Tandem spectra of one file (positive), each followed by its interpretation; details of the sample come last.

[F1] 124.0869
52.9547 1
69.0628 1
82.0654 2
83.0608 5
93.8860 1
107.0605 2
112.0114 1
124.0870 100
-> Composition C6H10N3+; not identified further. Likely class: Diazines. (p = 1.00). tR 10.2 min.
Peak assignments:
- 82.0654 C5H8N+ (CH2N2 lost)
- 83.0608 C4H7N2+ (C2H3N lost)
- 107.0605 C6H7N2+ (NH3 lost)
- 124.0870 C6H10N3+ precursor

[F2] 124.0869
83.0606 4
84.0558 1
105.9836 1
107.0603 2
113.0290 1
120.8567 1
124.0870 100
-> Composition C6H10N3+; not identified further. (p = 1.00). tR 10.7 min.
Peak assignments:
- 83.0606 C4H7N2+ (C2H3N lost)
- 84.0558 C3H6N3+ (C3H4 lost)
- 107.0603 C6H7N2+ (NH3 lost)
- 124.0870 C6H10N3+ precursor

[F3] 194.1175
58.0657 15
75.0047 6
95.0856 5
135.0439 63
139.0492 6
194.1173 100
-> Likely formula C11H15NO2 ([M+H]+, ion C11H16NO2+). (p = 0.93). tR 9.2 min.
Ranked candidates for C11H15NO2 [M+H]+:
- pentyl pyridine-4-carboxylate, CCCCCOC(=O)c1ccncc1 0.37
- other 0.63
Peak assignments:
- 58.0657 C3H8N+
- 95.0856 C7H11+ (C4H5NO2 lost)
- 135.0439 C8H7O2+ (C3H9N lost)
- 194.1173 C11H16NO2+ precursor

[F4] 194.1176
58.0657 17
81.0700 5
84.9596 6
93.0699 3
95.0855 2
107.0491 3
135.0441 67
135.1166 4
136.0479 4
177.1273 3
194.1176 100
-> Composition C11H16NO2+; not identified further. (p = 1.00). tR 3.1 min.
Ranked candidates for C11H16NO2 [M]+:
- (4-carboxyphenyl)methyl-trimethylazanium, C[N+](C)(C)Cc1ccc(C(=O)O)cc1 0.30
- other 0.70
Peak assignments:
- 58.0657 C3H8N+
- 81.0700 C6H9+
- 93.0699 C7H9+
- 107.0491 C7H7O+ (C4H9NO lost)
- 135.0441 C8H7O2+ (C3H9N lost)
- 135.1166 C10H15+ (CHNO2 lost)
- 194.1176 C11H16NO2+ precursor

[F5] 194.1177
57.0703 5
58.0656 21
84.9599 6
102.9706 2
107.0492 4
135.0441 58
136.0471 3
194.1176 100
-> Composition C11H16NO2+; not identified further. (p = 1.00). tR 4.6 min.
Ranked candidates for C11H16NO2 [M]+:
- (4-carboxyphenyl)methyl-trimethylazanium, C[N+](C)(C)Cc1ccc(C(=O)O)cc1 0.32
- (3-carboxyphenyl)methyl-trimethylazanium, C[N+](C)(C)Cc1cccc(C(=O)O)c1 0.05
- other 0.63
Peak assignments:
- 57.0703 C4H9+
- 58.0656 C3H8N+
- 107.0492 C7H7O+ (C4H9NO lost)
- 135.0441 C8H7O2+ (C3H9N lost)
- 194.1176 C11H16NO2+ precursor

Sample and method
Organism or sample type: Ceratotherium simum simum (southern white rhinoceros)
Instrument: Q Exactive
Study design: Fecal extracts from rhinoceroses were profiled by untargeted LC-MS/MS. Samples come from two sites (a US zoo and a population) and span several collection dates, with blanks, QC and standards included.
This injection: extract: methanol-water (1:1); material: feces; latitude and longitude as deposited: 32.88 N, 117.23 W; sex: female; method: C18 reverse phase, positive ESI, Q Exactive; setting: zoo; health: healthy
Project: SD Zoo - Rhino fecal samples 2019
